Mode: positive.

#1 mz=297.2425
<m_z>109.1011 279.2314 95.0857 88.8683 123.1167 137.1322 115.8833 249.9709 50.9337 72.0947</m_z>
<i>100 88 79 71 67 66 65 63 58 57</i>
<ion>"C8H13+" "C18H31O2+ loss of H2O" "C7H11+" "" "C9H15+" "C10H17+" "" "" "" ""</ion>
Which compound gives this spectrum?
Composition C18H33O3+; not identified further. Observed at 170 s. CE 30.

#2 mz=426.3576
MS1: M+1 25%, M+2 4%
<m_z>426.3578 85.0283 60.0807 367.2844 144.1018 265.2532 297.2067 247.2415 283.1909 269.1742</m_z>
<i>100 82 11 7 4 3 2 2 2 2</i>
<ion>"C25H48NO4+ precursor" "C4H5O2+" "C3H10N+" "C22H39O4+ loss of C3H9N" "C7H14NO2+" "" "" "" "" ""</ion>
Best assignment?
Composition C25H48NO4+; not identified further. Likely class: Fatty Acyls. Observed at 187 s. CE 30.

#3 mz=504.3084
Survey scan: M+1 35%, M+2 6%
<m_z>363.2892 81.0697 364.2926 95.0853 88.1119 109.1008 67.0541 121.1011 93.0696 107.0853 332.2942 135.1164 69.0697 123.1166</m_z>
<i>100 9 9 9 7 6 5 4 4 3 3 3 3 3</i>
<ion>"C23H39O3+" "C6H9+" "" "C7H11+" "C5H14N+" "C8H13+" "C5H7+" "C9H13+" "" "" "" "" "" ""</ion>
Which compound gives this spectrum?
Lipid: LPE 20:3 (C25H46NO7P, [M+H]+). Double-bond position and branching are not determined. Observed at 173 s. CE 30.

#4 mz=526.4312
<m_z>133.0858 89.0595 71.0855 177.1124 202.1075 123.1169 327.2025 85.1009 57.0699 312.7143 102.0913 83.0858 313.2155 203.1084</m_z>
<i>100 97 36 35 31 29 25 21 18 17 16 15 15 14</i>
<ion>"" "" "C5H11+" "" "C9H16NO4+" "C9H15+" "" "C6H13+" "C4H9+" "" "" "C6H11+" "" ""</ion>
What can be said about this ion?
Composition C27H60NO8+; not identified further. Likely class: Organooxygen compounds. Observed at 185 s. CE 30.

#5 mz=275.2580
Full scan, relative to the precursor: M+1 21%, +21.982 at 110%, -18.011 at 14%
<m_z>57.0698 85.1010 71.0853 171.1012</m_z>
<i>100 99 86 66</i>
<ion>"C4H9+" "C6H13+" "C5H11+" ""</ion>
What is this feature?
C16H35O3+; most likely C16H34O3 as [M+H]+. No structure assigned. Observed at 185 s. CE 30.
Ranked candidates for C16H34O3 [M+H]+: 2-(2-dodecoxyethoxy)ethanol, CCCCCCCCCCCCOCCOCCO: 0.16; something else: 0.84

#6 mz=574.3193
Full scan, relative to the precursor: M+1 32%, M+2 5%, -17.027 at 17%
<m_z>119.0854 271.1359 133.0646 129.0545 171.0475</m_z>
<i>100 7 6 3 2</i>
<ion>"C9H11+" "C14H23O3S+" "C9H9O+" "" ""</ion>
What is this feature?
Precursor ion composition C32H48NO6S+; no structure assigned. Observed at 177 s. CE 30.

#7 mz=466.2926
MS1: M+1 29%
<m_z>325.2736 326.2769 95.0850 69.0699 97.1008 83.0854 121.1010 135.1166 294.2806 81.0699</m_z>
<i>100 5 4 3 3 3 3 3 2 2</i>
<ion>"C20H37O3+" "" "" "" "" "" "" "" "" ""</ion>
Annotation?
[M+H]+ of LPE 17:1, C22H44NO7P (rule-based lipid annotation). Observed at 165 s. CE 30.

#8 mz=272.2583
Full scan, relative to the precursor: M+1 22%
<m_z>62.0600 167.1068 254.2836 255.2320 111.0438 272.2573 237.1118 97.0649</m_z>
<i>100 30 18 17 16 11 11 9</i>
<ion>"C2H8NO+" "" "" "C16H31O2+ loss of NH3" "" "C16H34NO2+ precursor" "" "C6H9O+"</ion>
Identity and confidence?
[M+H]+ of NAE 14:0, C16H33NO2 (rule-based lipid annotation). Observed at 176 s. CE 30.

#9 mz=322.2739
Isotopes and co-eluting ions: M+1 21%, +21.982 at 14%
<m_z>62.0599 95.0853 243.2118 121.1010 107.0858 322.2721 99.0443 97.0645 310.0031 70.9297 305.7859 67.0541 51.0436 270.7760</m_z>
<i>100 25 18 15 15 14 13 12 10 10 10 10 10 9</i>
<ion>"C2H8NO+" "C7H11+" "" "C9H13+" "C8H11+" "C20H36NO2+ precursor" "C5H7O2+" "C6H9O+" "" "" "" "C5H7+" "" ""</ion>
Annotation?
NAE 18:3, C20H35NO2, [M+H]+; N-acylethanolamine by its class-specific fragments. Observed at 174 s. CE 30.

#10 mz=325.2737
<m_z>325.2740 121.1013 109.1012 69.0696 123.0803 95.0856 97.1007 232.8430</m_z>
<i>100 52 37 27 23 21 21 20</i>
<ion>"C20H37O3+ precursor" "C9H13+" "C8H13+" "C5H9+" "C8H11O+" "C7H11+" "C7H13+" ""</ion>
Identity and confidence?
Composition C20H37O3+; not identified further. Observed at 170 s. CE 30.

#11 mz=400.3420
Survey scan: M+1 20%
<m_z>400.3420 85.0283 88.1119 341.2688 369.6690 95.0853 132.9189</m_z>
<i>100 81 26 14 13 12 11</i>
<ion>"C23H46NO4+ precursor" "C4H5O2+" "C5H14N+" "C20H37O4+ loss of C3H9N" "" "C7H11+" ""</ion>
Best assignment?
Composition C23H46NO4+; not identified further. Likely class: Fatty Acyls. Observed at 179 s. CE 30.

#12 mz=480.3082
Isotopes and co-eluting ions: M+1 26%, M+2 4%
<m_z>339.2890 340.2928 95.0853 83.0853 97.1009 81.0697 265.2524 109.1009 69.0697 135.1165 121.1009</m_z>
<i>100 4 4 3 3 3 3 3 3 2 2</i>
<ion>"C21H39O3+" "" "" "" "" "" "" "" "" "" ""</ion>
Annotation?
LPE 18:1, C23H46NO7P, [M+H]+; lysophosphatidylethanolamine by its class-specific fragments. Observed at 193 s. CE 30.

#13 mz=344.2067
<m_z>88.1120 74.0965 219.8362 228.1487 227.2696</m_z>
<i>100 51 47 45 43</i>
<ion>"C5H14N+" "C4H12N+" "" "" ""</ion>
What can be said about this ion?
Composition C17H30NO6+; not identified further. This ion alone may not settle the call. Observed at 168 s. CE 30.

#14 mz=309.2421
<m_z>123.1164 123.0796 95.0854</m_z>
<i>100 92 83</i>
<ion>"C9H15+" "C8H11O+" "C7H11+"</ion>
Annotation?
Composition C19H33O3+; not identified further. Observed at 195 s. CE 30.
Ranked candidates for C19H32O3 [M+H]+: CCCCC(CC)CC1(CC)C=C(CC)C(=CC(=O)OC)O1: 0.25; something else: 0.75

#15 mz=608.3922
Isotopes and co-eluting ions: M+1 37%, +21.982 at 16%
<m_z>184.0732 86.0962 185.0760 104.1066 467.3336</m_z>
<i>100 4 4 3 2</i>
<ion>"C5H15NO4P+" "C5H12N+" "" "" ""</ion>
Annotation?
Composition C30H59NO9P+; not identified further. Likely class: Glycerophospholipids. Observed at 193 s. CE 30.

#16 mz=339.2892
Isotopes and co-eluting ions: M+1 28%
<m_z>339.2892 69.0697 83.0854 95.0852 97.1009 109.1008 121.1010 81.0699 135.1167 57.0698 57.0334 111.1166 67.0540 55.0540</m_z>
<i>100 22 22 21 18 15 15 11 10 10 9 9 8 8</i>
<ion>"C21H39O3+ precursor" "C5H9+" "C6H11+" "C7H11+" "C7H13+" "C8H13+" "C9H13+" "C6H9+" "C10H15+" "C4H9+" "C3H5O+" "C8H15+" "C5H7+" "C4H7+"</ion>
What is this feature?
Composition C21H39O3+; not identified further. Likely class: Glycerolipids. Observed at 193 s. CE 30.

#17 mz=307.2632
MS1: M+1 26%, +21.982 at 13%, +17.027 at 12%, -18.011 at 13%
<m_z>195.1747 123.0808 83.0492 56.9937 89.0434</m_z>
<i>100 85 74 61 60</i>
<ion>"C13H23O+" "C8H11O+" "C5H7O+" "" ""</ion>
Which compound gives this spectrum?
Composition C20H35O2+; not identified further. Observed at 170 s. CE 30.

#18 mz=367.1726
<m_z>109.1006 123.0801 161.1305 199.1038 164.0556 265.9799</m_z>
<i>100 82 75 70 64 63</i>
<ion>"C8H13+" "C8H11O+" "" "" "" ""</ion>
What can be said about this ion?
Composition C17H28NaO7+; not identified further. This ion alone may not settle the call. Observed at 180 s. CE 30.

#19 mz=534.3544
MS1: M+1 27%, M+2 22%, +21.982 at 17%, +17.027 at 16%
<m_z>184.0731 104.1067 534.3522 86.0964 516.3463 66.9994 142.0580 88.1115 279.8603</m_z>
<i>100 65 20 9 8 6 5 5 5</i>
<ion>"C5H15NO4P+" "C5H14NO+" "C27H53NO7P+ precursor" "C5H12N+" "" "" "" "C5H14N+" ""</ion>
Annotation?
Fragments are those of a lysophosphatidylcholine. Mass fits LPC 19:2, C27H52NO7P, as [M+H]+. The chain is known only by its carbons and double bonds. Observed at 181 s. CE 30.

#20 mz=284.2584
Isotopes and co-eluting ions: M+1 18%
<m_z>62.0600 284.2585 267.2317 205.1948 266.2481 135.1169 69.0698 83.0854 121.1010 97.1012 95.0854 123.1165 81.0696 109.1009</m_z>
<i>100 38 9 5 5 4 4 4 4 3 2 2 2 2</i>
<ion>"C2H8NO+" "C17H34NO2+ precursor" "C17H31O2+ loss of NH3" "C15H25+ loss of C2H9NO2" "C17H32NO+ loss of H2O" "C10H15+" "C5H9+" "" "" "" "" "" "" ""</ion>
What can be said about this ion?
N-acylethanolamine; NAE 15:1; C17H33NO2; [M+H]+. Double-bond position and branching are not determined. Observed at 162 s. CE 30.

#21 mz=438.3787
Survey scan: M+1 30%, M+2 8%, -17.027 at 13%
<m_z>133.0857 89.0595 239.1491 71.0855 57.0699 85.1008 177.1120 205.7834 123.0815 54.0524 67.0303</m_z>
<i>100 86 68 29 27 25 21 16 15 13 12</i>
<ion>"" "" "C10H23O6+" "C5H11+" "C4H9+" "C6H13+" "" "" "" "" ""</ion>
Annotation?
C23H52NO6+; most likely C23H48O6 as [M+NH4]+. No structure assigned. Likely class: Organooxygen compounds. Observed at 193 s. CE 30.
Ranked candidates for C23H48O6 [M+NH4]+: 2-[2-[2-[2-(2-tridecoxyethoxy)ethoxy]ethoxy]ethoxy]ethanol, CCCCCCCCCCCCCOCCOCCOCCOCCOCCO: 0.30; something else: 0.70

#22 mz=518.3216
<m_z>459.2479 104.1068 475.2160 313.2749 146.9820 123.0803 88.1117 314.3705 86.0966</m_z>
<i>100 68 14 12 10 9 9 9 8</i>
<ion>"C21H41NaO7P+ loss of C3H9N" "C5H14NO+" "" "C22H35N+•" "C2H5NaO4P+" "" "" "" "C5H12N+"</ion>
Annotation?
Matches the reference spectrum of LPC 16:0: C24H50NO7P, ion [M+Na]+. Compound class: lysophosphatidylcholine. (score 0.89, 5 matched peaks). Observed at 188 s. CE 30.

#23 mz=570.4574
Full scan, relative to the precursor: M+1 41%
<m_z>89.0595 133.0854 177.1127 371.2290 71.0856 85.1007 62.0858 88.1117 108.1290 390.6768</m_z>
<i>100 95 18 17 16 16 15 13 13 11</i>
<ion>"C4H9O2+" "C6H13O3+" "C8H17O4+" "" "C5H11+" "C6H13+" "" "" "" ""</ion>
What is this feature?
C29H64NO9+; most likely C29H60O9 as [M+NH4]+. No structure assigned. Likely class: Organooxygen compounds. Observed at 184 s. CE 30.
Ranked candidates for C29H60O9 [M+NH4]+: CCCCCCCCCCCC(C)OCCOCCOCCOCCOCCOCCOCCOCCO: 0.26; CCCCCCCCCCCCCOCCOCCOCCOCCOCCOCCOCCOCCO: 0.14; CCCCCCCCCCC(CC)OCCOCCOCCOCCOCCOCCOCCOCCO (in silico): 0.04; CCCCCCC(CCCCCC)OCCOCCOCCOCCOCCOCCOCCOCCO (in silico): 0.03; something else: 0.53

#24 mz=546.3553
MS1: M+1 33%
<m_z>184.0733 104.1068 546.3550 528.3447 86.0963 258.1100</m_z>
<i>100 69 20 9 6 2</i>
<ion>"C5H15NO4P+" "C5H14NO+" "C28H53NO7P+ precursor" "C28H51NO6P+ loss of H2O" "C5H12N+" ""</ion>
Best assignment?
[M+H]+ of LPC 20:3, C28H52NO7P (rule-based lipid annotation). Observed at 171 s. CE 30.

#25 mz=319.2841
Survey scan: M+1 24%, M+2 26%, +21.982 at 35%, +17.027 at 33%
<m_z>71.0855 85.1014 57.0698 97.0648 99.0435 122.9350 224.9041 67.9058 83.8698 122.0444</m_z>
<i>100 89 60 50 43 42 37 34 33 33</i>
<ion>"C5H11+" "C6H13+" "C4H9+" "C6H9O+" "C5H7O2+" "" "" "" "" ""</ion>
What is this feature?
Composition C18H39O4+; not identified further. Observed at 176 s. CE 30.

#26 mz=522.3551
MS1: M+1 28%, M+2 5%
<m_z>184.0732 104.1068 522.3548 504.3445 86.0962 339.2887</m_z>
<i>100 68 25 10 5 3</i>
<ion>"C5H15NO4P+" "C5H14NO+" "C26H53NO7P+ precursor" "C26H51NO6P+ loss of H2O" "C5H12N+" ""</ion>
Annotation?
Fragments are those of a lysophosphatidylcholine. Mass fits LPC 18:1, C26H52NO7P, as [M+H]+. Double-bond position and branching are not determined. Observed at 194 s. CE 30.

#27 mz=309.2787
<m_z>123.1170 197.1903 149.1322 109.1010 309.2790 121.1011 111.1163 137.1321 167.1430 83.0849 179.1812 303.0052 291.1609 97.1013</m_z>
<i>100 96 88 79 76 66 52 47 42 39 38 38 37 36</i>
<ion>"C9H15+" "C13H25O+" "C11H17+" "C8H13+" "C20H37O2+ precursor" "C9H13+" "C8H15+" "C10H17+" "C11H19O+" "C6H11+" "" "" "" "C7H13+"</ion>
Best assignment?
Composition C20H37O2+; not identified further. Observed at 179 s. CE 30.

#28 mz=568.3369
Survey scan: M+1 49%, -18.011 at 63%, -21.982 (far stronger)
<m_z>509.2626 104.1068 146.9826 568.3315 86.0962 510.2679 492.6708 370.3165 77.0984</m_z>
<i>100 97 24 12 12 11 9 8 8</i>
<ion>"C25H43NaO7P+ loss of C3H9N" "C5H14NO+" "" "C28H52NNaO7P+ precursor" "C5H12N+" "" "" "" ""</ion>
Which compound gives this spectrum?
C28H52NNaO7P+; most likely C28H52NO7P as [M+Na]+. No structure assigned. Likely class: Glycerophospholipids. Observed at 168 s. CE 30.

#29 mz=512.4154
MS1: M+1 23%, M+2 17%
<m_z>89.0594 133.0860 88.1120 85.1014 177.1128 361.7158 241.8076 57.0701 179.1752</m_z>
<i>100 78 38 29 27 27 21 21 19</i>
<ion>"C4H9O2+" "C6H13O3+" "" "C6H13+" "" "" "" "C4H9+" ""</ion>
Annotation?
Composition C26H58NO8+; not identified further. Likely class: Organooxygen compounds. Observed at 163 s. CE 30.

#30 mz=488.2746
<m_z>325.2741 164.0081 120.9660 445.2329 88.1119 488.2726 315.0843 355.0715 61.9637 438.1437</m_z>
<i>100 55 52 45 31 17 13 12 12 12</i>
<ion>"" "C2H8NNaO4P+" "" "C20H39NaO7P+ loss of C2H5N" "C5H14N+" "C22H44NNaO7P+ precursor" "" "" "" ""</ion>
What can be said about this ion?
C22H44NNaO7P+; most likely C22H44NO7P as [M+Na]+. No structure assigned. Likely class: Glycerophospholipids. Observed at 169 s. CE 30.

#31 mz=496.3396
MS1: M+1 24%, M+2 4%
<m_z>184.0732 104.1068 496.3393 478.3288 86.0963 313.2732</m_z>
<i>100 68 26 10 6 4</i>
<ion>"C5H15NO4P+" "C5H14NO+" "C24H51NO7P+ precursor" "C24H49NO6P+ loss of H2O" "C5H12N+" ""</ion>
What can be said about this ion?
Level 3: LPC 16:0 | C24H50NO7P | [M+H]+. The spectrum gives chain length, not branching or attachment site. Observed at 190 s. CE 30.

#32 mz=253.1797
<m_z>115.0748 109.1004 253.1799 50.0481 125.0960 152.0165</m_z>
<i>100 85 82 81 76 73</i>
<ion>"C6H11O2+" "C8H13+" "C15H25O3+ precursor" "" "C8H13O+" ""</ion>
What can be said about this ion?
Composition C15H25O3+; not identified further. Observed at 188 s. CE 30.
Ranked candidates for C15H24O3 [M+H]+: Uvidin A, CC1(C)CCCC2(C)C1C(=O)C1OC1(C)C2CO: 0.18; something else: 0.82

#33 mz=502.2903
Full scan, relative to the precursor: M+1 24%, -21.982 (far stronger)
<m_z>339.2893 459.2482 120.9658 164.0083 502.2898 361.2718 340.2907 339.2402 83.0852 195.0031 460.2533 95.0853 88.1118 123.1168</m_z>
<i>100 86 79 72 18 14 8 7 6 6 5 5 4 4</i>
<ion>"C21H39O3+" "C21H41NaO7P+ loss of C2H5N" "" "C2H8NNaO4P+" "C23H46NNaO7P+ precursor" "" "" "" "C6H11+" "C3H9NaO6P+" "" "C7H11+" "C5H14N+" "C9H15+"</ion>
Best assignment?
C23H46NNaO7P+; most likely C23H46NO7P as [M+Na]+. No structure assigned. Likely class: Glycerophospholipids. Observed at 194 s. CE 30.

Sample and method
Species: Caenorhabditis elegans
Acquired on: Thermo Orbitrap ID-X Tribrid
Method: positive mode lipidomics, C18
Material: whole worms (day 1 adults)
Medium: NGM plates with OP50, 51 mM NaCl
Time: day 1 adult
Genotype: wild type
Sample: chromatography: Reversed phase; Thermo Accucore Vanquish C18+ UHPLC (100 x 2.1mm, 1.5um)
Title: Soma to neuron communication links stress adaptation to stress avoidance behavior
